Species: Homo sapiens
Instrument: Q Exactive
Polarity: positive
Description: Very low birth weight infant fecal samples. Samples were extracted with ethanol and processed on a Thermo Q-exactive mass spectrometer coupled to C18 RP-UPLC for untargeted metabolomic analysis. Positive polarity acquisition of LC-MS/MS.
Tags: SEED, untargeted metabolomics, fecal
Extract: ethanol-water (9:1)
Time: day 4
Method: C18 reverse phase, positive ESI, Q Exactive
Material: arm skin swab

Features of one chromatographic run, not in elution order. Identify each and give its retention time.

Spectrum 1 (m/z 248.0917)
85.0649 ... 1 [C5H9O+ (loss of C8H5NO3)];
95.0493 ... 4 [C6H7O+ (loss of C7H7NO3)];
95.0854 ... 1 [C7H11+ (loss of C6H3NO4)];
96.0527 ... 2;
99.0442 ... 2 [C5H7O2+ (loss of C8H7NO2)];
100.0475 ... 1;
107.0856 ... 1 [C8H11+ (loss of C5H3NO4)];
109.0648 ... 1 [C7H9O+ (loss of C6H5NO3)];
124.0872 ... 1;
125.0598 ... 1 [C7H9O2+ (loss of C6H5NO2)];
153.0911 ... 2;
154.0946 ... 3;
167.1069 ... 1;
177.0915 ... 1 [C11H13O2+ (loss of C2HNO2)];
189.0500 ... 1;
194.0891 ... 1;
195.1019 ... 2;
202.0503 ... 1 [C11H8NO3+ (loss of C2H6O)];
203.0588 ... 1;
207.0593 ... 1;
212.1000 ... 1;
212.1364 ... 1;
213.1129 ... 2;
216.0658 ... 2 [C12H10NO3+ (loss of CH4O)];
232.0606 ... 11 [C12H10NO4+ (loss of CH4)];
233.0681 ... 9 [C12H11NO4+•];
234.0714 ... 1;
248.0918 ... 100 [C13H14NO4+ (precursor)]
Ion C13H14NO4+, likely [M+H]+ of C13H13NO4; structure open. Estimated probability 0.98. Elutes at 1.6 min.

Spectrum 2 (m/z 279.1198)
79.0545 ... 2 [C6H7+];
81.0701 ... 5 [C6H9+ (loss of C7H11NaO5)];
95.0856 ... 10 [C7H11+ (loss of C6H9NaO5)];
99.0442 ... 3 [C5H7O2+ (loss of C8H13NaO3)];
105.0699 ... 4 [C8H9+ (loss of C5H11NaO5)];
107.0858 ... 1;
123.0805 ... 35;
124.0839 ... 4;
125.0960 ... 2;
141.0910 ... 10 [C8H13O2+ (loss of C5H7NaO3)];
149.0231 ... 2 [C8H5O3+ (loss of C5H15NaO2)];
151.0755 ... 18 [C9H11O2+ (loss of C4H9NaO3)];
152.0792 ... 2;
159.1019 ... 4 [C8H15O3+ (loss of C5H5NaO2)];
169.0861 ... 8 [C9H13O3+ (loss of C4H7NaO2)];
187.0967 ... 13 [C9H15O4+ (loss of C4H5NaO)];
188.0998 ... 2;
204.0759 ... 2;
207.1386 ... 1;
219.0575 ... 2;
225.1122 ... 1;
243.1228 ... 41 [C12H19O5+ (loss of CHNa)];
243.1583 ... 1;
244.1261 ... 7;
245.1398 ... 1;
261.1327 ... 2;
262.1432 ... 2;
279.1200 ... 100 [C13H20NaO5+ (precursor)]
Ion C13H20NaO5+, likely [M+Na]+ of C13H20O5; structure open. Estimated probability 0.92. Elutes at 1.8 min.

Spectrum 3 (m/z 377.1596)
95.0492 ... 19 [C6H7O+];
99.0442 ... 21 [C5H7O2+];
109.0649 ... 16 [C7H9O+];
119.0493 ... 21 [C8H7O+];
123.0805 ... 17;
125.0599 ... 13 [C7H9O2+];
125.0961 ... 16;
131.0493 ... 61 [C9H7O+];
135.0807 ... 14 [C9H11O+];
137.0599 ... 36 [C8H9O2+];
147.0445 ... 15 [C9H7O2+];
149.0598 ... 16 [C9H9O2+];
151.0757 ... 54 [C9H11O2+];
153.0551 ... 16 [C8H9O3+];
161.0598 ... 17 [C10H9O2+];
162.0676 ... 44 [C10H10O2+•];
163.0756 ... 74 [C10H11O2+];
165.0550 ... 15 [C9H9O3+];
169.0868 ... 13 [C9H13O3+];
177.0548 ... 24 [C10H9O3+];
179.0704 ... 100 [C10H11O3+ (loss of C10H14O4)];
181.0858 ... 15 [C10H13O3+ (loss of C10H12O4)];
197.0808 ... 39 [C10H13O4+ (loss of C10H12O3)];
209.1175 ... 26 [C12H17O3+ (loss of C8H8O4)];
295.1899 ... 15;
327.1228 ... 90 [C19H19O5+ (loss of CH6O2)];
328.1253 ... 24;
377.1580 ... 19 [C20H25O7+ (precursor)]
The ion is C20H25O7+. Estimated probability 1.00. Elutes at 2.0 min.

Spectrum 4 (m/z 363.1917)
81.0693 ... 1;
82.0527 ... 1;
95.0492 ... 1;
99.0441 ... 1 [C5H7O2+];
99.0806 ... 1;
107.0856 ... 1;
109.0650 ... 1;
123.0805 ... 1;
125.0961 ... 1;
127.0754 ... 1 [C7H11O2+];
143.1070 ... 1;
167.0704 ... 3 [C9H11O3+ (loss of C10H16N2O2)];
205.0613 ... 1;
219.0767 ... 1;
233.0925 ... 2 [C12H13N2O3+ (loss of C7H14O2)];
291.1950 ... 1;
317.1859 ... 1;
345.1812 ... 18 [C19H25N2O4+ (loss of H2O)];
346.1845 ... 4;
363.1918 ... 100 [C19H27N2O5+ (precursor)]
The ion is C19H27N2O5+. Estimated probability 0.95. Elutes at 2.3 min.

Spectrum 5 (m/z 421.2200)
55.0547 ... 19 [C4H7+];
67.0546 ... 23 [C5H7+];
81.0701 ... 37 [C6H9+];
83.0856 ... 21 [C6H11+];
93.0700 ... 26 [C7H9+];
95.0857 ... 51 [C7H11+];
97.1014 ... 42 [C7H13+];
99.0443 ... 23 [C5H7O2+];
107.0856 ... 34 [C8H11+];
109.0650 ... 21 [C7H9O+];
109.1013 ... 38 [C8H13+];
121.1011 ... 21;
123.0419 ... 27 [C5H8NaO2+];
123.0806 ... 22;
125.0962 ... 67;
133.1013 ... 25 [C10H13+];
141.0912 ... 41 [C8H13O2+];
149.0598 ... 21 [C9H9O2+];
155.1067 ... 24 [C9H15O2+];
189.1122 ... 44 [C9H17O4+];
211.0944 ... 59 [C9H16NaO4+];
215.1277 ... 20 [C11H19O4+];
227.1279 ... 30 [C12H19O4+ (loss of C9H15NaO3)];
233.1152 ... 100 [C12H18NaO3+ (loss of C9H16O4)];
245.1377 ... 31;
287.1488 ... 30 [C14H23O6+ (loss of C7H11NaO)];
385.2675 ... 21;
421.2173 ... 78 [C21H34NaO7+ (precursor)]
Ion C21H34NaO7+, likely [M+Na]+ of C21H34O7; structure open. Estimated probability 0.91. Elutes at 3.2 min.

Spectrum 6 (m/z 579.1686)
85.0285 ... 4 [C4H5O2+];
89.0597 ... 7 [C4H9O2+];
91.0268 ... 3;
117.0835 ... 3;
123.0440 ... 12 [C7H7O2+];
140.0680 ... 13;
156.8907 ... 3;
167.0706 ... 6 [C9H11O3+];
181.0495 ... 15 [C9H9O4+];
205.0477 ... 17 [C9H10NaO4+];
236.0643 ... 4 [C10H13NaO5+•];
237.0742 ... 12 [C10H14NaO5+];
261.1094 ... 3 [C13H18NaO4+];
277.1048 ... 5 [C13H18NaO5+];
279.1222 ... 15;
281.1366 ... 7 [C13H22NaO5+];
283.1510 ... 17 [C13H24NaO5+];
295.1156 ... 4 [C13H20NaO6+];
303.0863 ... 6;
319.1177 ... 4;
321.1322 ... 5;
323.1457 ... 7 [C15H24NaO6+];
365.0833 ... 6 [C15H18NaO9+];
495.4083 ... 3;
579.1687 ... 100 [C25H32NaO14+ (precursor)]
Ion C25H32NaO14+, likely [M+Na]+ of C25H32O14; structure open. Likely class: Tannins. Estimated probability 0.95. Elutes at 1.8 min.
Structure candidates for C25H32O14 [M+Na]+, most likely first: COc1cc(C(O)C(O)CO)ccc1OC1OC(COC(=O)c2cc(OC)c(O)c(OC)c2)C(O)C(O)C1O (in silico) (0.16); something else (0.84)

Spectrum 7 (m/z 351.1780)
59.0496 ... 2 [C3H7O+];
93.0700 ... 2 [C7H9+];
95.0856 ... 2 [C7H11+];
97.0650 ... 2 [C6H9O+];
99.0441 ... 4 [C5H7O2+];
99.0805 ... 1 [C6H11O+];
105.0336 ... 10 [C7H5O+];
107.0856 ... 2 [C8H11+];
109.0649 ... 3 [C7H9O+];
123.0422 ... 2 [C5H8NaO2+];
123.0804 ... 2;
125.0963 ... 3;
127.0756 ... 2 [C7H11O2+];
135.0805 ... 2 [C9H11O+];
140.0682 ... 3;
145.1013 ... 2 [C11H13+];
149.0599 ... 5 [C9H9O2+];
149.0964 ... 2 [C10H13O+];
230.0706 ... 3;
235.0946 ... 2 [C11H16NaO4+ (loss of C6H12O2)];
238.0858 ... 6;
247.0902 ... 3;
293.1720 ... 3 [C15H26NaO4+ (loss of C2H2O2)];
301.0951 ... 2;
333.1670 ... 5 [C17H26NaO5+ (loss of H2O)];
333.2049 ... 5;
334.2072 ... 1;
351.1776 ... 100 [C17H28NaO6+ (precursor)]
Ion C17H28NaO6+, likely [M+Na]+ of C17H28O6; structure open. Estimated probability 0.94. Elutes at 2.4 min.

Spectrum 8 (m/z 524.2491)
107.0492 ... 86 [C7H7O+];
108.0525 ... 6;
121.0649 ... 4;
131.0493 ... 48 [C9H7O+];
132.0524 ... 5;
137.0599 ... 79 [C8H9O2+];
138.0632 ... 6;
149.0599 ... 10 [C9H9O2+];
151.0758 ... 3;
163.0756 ... 100 [C10H11O2+];
164.0791 ... 9;
165.0912 ... 4 [C10H13O2+];
177.0910 ... 4 [C11H13O2+];
181.0497 ... 4;
207.1018 ... 19 [C12H15O3+];
208.1052 ... 3;
221.1176 ... 13 [C13H17O3+];
309.1475 ... 4;
327.1589 ... 16 [C20H23O4+ (loss of C6H15NO6)];
328.1633 ... 3;
345.1713 ... 3;
447.3484 ... 3
Ion C26H38NO10+, likely [M+NH4]+ of C26H34O10; structure open. Estimated probability 0.99. Elutes at 2.3 min.

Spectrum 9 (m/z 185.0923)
69.0451 ... 8 [C3H5N2+ (loss of C5H8O3)];
70.0655 ... 14 [C4H8N+ (loss of C4H5NO3)];
81.0449 ... 11 [C4H5N2+ (loss of C4H8O3)];
95.0605 ... 10 [C5H7N2+ (loss of C3H6O3)];
96.0445 ... 5 [C5H6NO+ (loss of C3H7NO2)];
97.0398 ... 100 [C4H5N2O+ (loss of C4H8O2)];
111.0554 ... 29 [C5H7N2O+ (loss of C3H6O2)];
112.0394 ... 8 [C5H6NO2+ (loss of C3H7NO)];
112.0758 ... 4 [C6H10NO+ (loss of C2H3NO2)];
112.0870 ... 6;
121.0397 ... 6 [C6H5N2O+ (loss of C2H8O2)];
122.0603 ... 6 [C7H8NO+ (loss of CH5NO2)];
123.0555 ... 6 [C6H7N2O+ (loss of C2H6O2)];
126.0552 ... 9 [C6H8NO2+ (loss of C2H5NO)];
128.0707 ... 10 [C6H10NO2+ (loss of C2H3NO)];
138.0556 ... 5 [C7H8NO2+ (loss of CH5NO)];
139.0502 ... 28 [C6H7N2O2+ (loss of C2H6O)];
139.0867 ... 35 [C7H11N2O+ (loss of CH2O2)];
140.0705 ... 5 [C7H10NO2+ (loss of CH3NO)];
149.0711 ... 6 [C8H9N2O+ (loss of 2 H2O)];
153.0656 ... 5 [C7H9N2O2+ (loss of CH4O)];
154.0500 ... 18 [C7H8NO3+ (loss of CH5N)];
166.0501 ... 8;
166.0862 ... 4;
167.0816 ... 18 [C8H11N2O2+ (loss of H2O)];
167.1181 ... 12;
168.0657 ... 19 [C8H10NO3+ (loss of NH3)];
185.0922 ... 44 [C8H13N2O3+ (precursor)]
The ion is C8H13N2O3+. Estimated probability 0.99. Elutes at 0.3 min.

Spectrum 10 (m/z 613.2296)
95.0494 ... 9 [C6H7O+];
99.0443 ... 7 [C5H7O2+];
107.0493 ... 8 [C7H7O+];
107.0857 ... 8 [C8H11+];
125.0601 ... 8 [C7H9O2+];
125.0964 ... 9;
131.0493 ... 14 [C9H7O+];
137.0597 ... 33 [C8H9O2+];
140.0685 ... 12;
151.0393 ... 46 [C8H7O3+];
153.0549 ... 21 [C8H9O3+];
161.0600 ... 12 [C10H9O2+];
163.0755 ... 12 [C10H11O2+];
167.0706 ... 45 [C9H11O3+];
173.0600 ... 9 [C11H9O2+];
181.0498 ... 75 [C9H9O4+];
182.0534 ... 11;
191.0705 ... 100 [C11H11O3+];
192.0747 ... 12;
195.0655 ... 8 [C10H11O4+];
209.0811 ... 7 [C11H13O4+];
219.1023 ... 10 [C13H15O3+];
233.0809 ... 10 [C13H13O4+];
263.0920 ... 14 [C14H15O5+];
323.0919 ... 10 [C19H15O5+];
324.0960 ... 10;
356.1213 ... 9;
387.1449 ... 13 [C21H23O7+]
Ion C32H37O12+, likely [M+H]+ of C32H36O12; structure open. Estimated probability 0.90. Elutes at 2.8 min.

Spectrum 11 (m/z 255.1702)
70.0655 ... 4 [C4H8N+ (loss of C9H15NO3)];
81.0700 ... 1 [C6H9+ (loss of C7H14N2O3)];
83.0493 ... 1 [C5H7O+ (loss of C8H16N2O2)];
87.0441 ... 1 [C4H7O2+ (loss of C9H16N2O)];
95.0492 ... 1 [C6H7O+ (loss of C7H16N2O2)];
95.0854 ... 1 [C7H11+ (loss of C6H12N2O3)];
99.0442 ... 2 [C5H7O2+ (loss of C8H16N2O)];
107.0856 ... 1 [C8H11+ (loss of C5H12N2O3)];
109.0649 ... 2 [C7H9O+ (loss of C6H14N2O2)];
111.0807 ... 1 [C7H11O+ (loss of C6H12N2O2)];
112.0868 ... 2;
123.0805 ... 1;
125.0597 ... 1 [C7H9O2+ (loss of C6H14N2O)];
135.0805 ... 1 [C9H11O+ (loss of C4H12N2O2)];
151.0395 ... 2;
151.0759 ... 1 [C9H11O2+ (loss of C4H12N2O)];
167.0707 ... 3 [C9H11O3+ (loss of C4H12N2)];
177.0912 ... 2 [C11H13O2+ (loss of C2H10N2O)];
181.0860 ... 1 [C10H13O3+ (loss of C3H10N2)];
191.1560 ... 3;
195.1015 ... 1 [C11H15O3+ (loss of C2H8N2)];
219.1022 ... 1;
219.1501 ... 17 [C13H19N2O+ (loss of 2 H2O)];
220.1534 ... 3;
237.1114 ... 2;
237.1604 ... 21 [C13H21N2O2+ (loss of H2O)];
238.1638 ... 3;
255.1704 ... 100 [C13H23N2O3+ (precursor)]
The ion is C13H23N2O3+. Estimated probability 0.96. Elutes at 1.6 min.

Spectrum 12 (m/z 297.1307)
71.0495 ... 2 [C4H7O+];
85.0651 ... 3 [C5H9O+];
95.0490 ... 4 [C6H7O+];
95.0855 ... 2 [C7H11+];
99.0442 ... 4 [C5H7O2+ (loss of C8H15NaO4)];
107.0856 ... 2 [C8H11+ (loss of C5H11NaO6)];
109.0647 ... 4 [C7H9O+ (loss of C6H13NaO5)];
111.0443 ... 3 [C6H7O2+ (loss of C7H15NaO4)];
111.0803 ... 3 [C7H11O+ (loss of C6H11NaO5)];
123.0804 ... 4;
125.0964 ... 3;
135.0805 ... 3 [C9H11O+ (loss of C4H11NaO5)];
139.0370 ... 2 [C5H8NaO3+ (loss of C8H14O3)];
151.0394 ... 6 [C8H7O3+ (loss of C5H15NaO3)];
151.0750 ... 2 [C9H11O2+ (loss of C4H11NaO4)];
155.0318 ... 23 [C5H8NaO4+ (loss of C8H14O2)];
165.0890 ... 11 [C8H14NaO2+ (loss of C5H8O4)];
167.0703 ... 4 [C9H11O3+ (loss of C4H11NaO3)];
181.0495 ... 4;
181.0847 ... 4 [C8H14NaO3+ (loss of C5H8O3)];
204.0545 ... 3;
213.0604 ... 3;
239.0891 ... 5 [C10H16NaO5+ (loss of C3H6O)];
276.0752 ... 3;
279.1198 ... 5 [C13H20NaO5+ (loss of H2O)];
279.1706 ... 9;
285.0795 ... 7;
297.1303 ... 100 [C13H22NaO6+ (precursor)]
Ion C13H22NaO6+, likely [M+Na]+ of C13H22O6; structure open. Estimated probability 0.94. Elutes at 1.7 min.

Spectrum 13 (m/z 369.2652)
67.0546 ... 83 [C5H7+];
69.0703 ... 55 [C5H9+];
71.0495 ... 42 [C4H7O+];
79.0545 ... 47 [C6H7+];
81.0701 ... 86 [C6H9+];
83.0492 ... 58 [C5H7O+];
93.0700 ... 89 [C7H9+];
95.0856 ... 100 [C7H11+];
99.0442 ... 69 [C5H7O2+];
99.0805 ... 49 [C6H11O+];
105.0700 ... 48 [C8H9+];
107.0857 ... 82 [C8H11+];
109.0649 ... 50 [C7H9O+];
109.1014 ... 93 [C8H13+];
111.0805 ... 45 [C7H11O+];
119.0856 ... 44 [C9H11+];
121.1012 ... 63;
123.0807 ... 55;
125.0962 ... 86;
127.0753 ... 42 [C7H11O2+];
133.1015 ... 48 [C10H13+];
147.1172 ... 42 [C11H15+];
149.0962 ... 44 [C10H13O+];
151.1119 ... 52 [C10H15O+];
163.1119 ... 46 [C11H15O+];
211.1451 ... 62;
229.1431 ... 51 [C12H21O4+ (loss of C9H16O)];
277.2159 ... 91 [C18H29O2+ (loss of C3H8O3)]
Ion formula probably C21H37O5+. Estimated probability 0.80. Elutes at 2.8 min.

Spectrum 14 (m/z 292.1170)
83.0492 ... 4;
99.0441 ... 2;
122.0602 ... 100 [C7H8NO+ (loss of C8H10O4)];
123.0687 ... 20;
139.0391 ... 5 [C7H7O3+ (loss of C8H11NO2)];
140.0702 ... 5 [C7H10NO2+ (loss of C8H8O3)];
171.0652 ... 14 [C8H11O4+ (loss of C7H7NO)];
184.9996 ... 2;
194.9941 ... 7;
229.0264 ... 5;
246.1129 ... 7 [C14H16NO3+ (loss of CH2O2)];
260.0917 ... 27 [C14H14NO4+ (loss of CH4O)];
261.0956 ... 5;
274.1059 ... 9 [C15H16NO4+ (loss of H2O)];
277.0942 ... 4;
292.1175 ... 47 [C15H18NO5+ (precursor)]
Ion formula probably C15H18NO5+. Estimated probability 0.77. Elutes at 0.5 min.

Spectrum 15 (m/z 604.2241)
140.0470 ... 3;
149.0599 ... 2;
155.0706 ... 5 [C8H11O3+];
167.0705 ... 12 [C9H11O3+];
177.0550 ... 8 [C10H9O3+];
181.0497 ... 100 [C9H9O4+];
182.0532 ... 7;
191.0700 ... 3;
199.0602 ... 8 [C9H11O5+];
209.0811 ... 7 [C11H13O4+];
227.0918 ... 8 [C11H15O5+];
325.0912 ... 6 [C15H17O8+];
343.1021 ... 4 [C15H19O9+]
Ion C26H38NO15+, likely [M+NH4]+ of C26H34O15; structure open. Likely class: Tannins. Estimated probability 1.00. Elutes at 1.8 min.
Structure candidates for C26H34O15 [M+NH4]+, most likely first: COc1cc(C(=O)OCC2OC(OC(CO)C(O)c3cc(OC)c(O)c(OC)c3)C(O)C(O)C2O)cc(OC)c1O (0.45); COc1cc(C(=O)OCC2OC(Oc3c(OC)cc(C(O)C(O)CO)cc3OC)C(O)C(O)C2O)cc(OC)c1O (in silico) (0.10); something else (0.45)

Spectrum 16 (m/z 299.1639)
99.0441 ... 3;
107.0492 ... 100 [C7H7O+ (loss of C12H16O2)];
108.0526 ... 9;
121.0649 ... 2;
123.0805 ... 2;
133.0649 ... 14 [C9H9O+ (loss of C10H14O2)];
134.0683 ... 7;
147.0806 ... 4;
161.0964 ... 2;
165.0912 ... 4;
183.1018 ... 13 [C10H15O3+ (loss of C9H8)];
187.1119 ... 8 [C13H15O+ (loss of C6H8O2)];
207.1019 ... 3
The ion is C19H23O3+. Estimated probability 1.00. Elutes at 2.3 min.

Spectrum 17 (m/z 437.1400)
97.0284 ... 4 [C5H5O2+];
112.0870 ... 3;
119.0490 ... 4 [C8H7O+];
137.0599 ... 81 [C8H9O2+];
138.0630 ... 5;
139.0392 ... 100 [C7H7O3+];
140.0421 ... 7;
140.0683 ... 5;
147.0442 ... 10 [C9H7O2+];
151.0396 ... 7 [C8H7O3+];
167.0708 ... 7 [C9H11O3+];
179.0706 ... 24 [C10H11O3+];
181.0500 ... 7 [C9H9O4+];
193.0863 ... 2;
221.0814 ... 4 [C12H13O4+];
264.0866 ... 6;
280.1292 ... 5;
305.1014 ... 21 [C16H17O6+ (loss of C5H8O4)];
306.1052 ... 5
Ion C21H25O10+, likely [M+H]+ of C21H24O10; structure open. Likely class: Flavonoids. Estimated probability 0.99. Elutes at 1.8 min.

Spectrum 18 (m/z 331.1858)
105.0337 ... 6 [C7H5O+];
149.0600 ... 100 [C9H9O2+ (loss of C6H18N2O4)];
235.1445 ... 4;
253.1539 ... 6 [C13H21N2O3+ (loss of C2H6O3)];
259.1443 ... 3;
277.1546 ... 11 [C15H21N2O3+ (loss of 3 H2O)];
283.1660 ... 3;
295.1653 ... 3;
313.1755 ... 13 [C15H25N2O5+ (loss of H2O)];
314.1780 ... 3;
331.1848 ... 6 [C15H27N2O6+ (precursor)]
Best formula C15H26N2O6 as [M+H]+; not identified further. Elutes at 1.0 min.
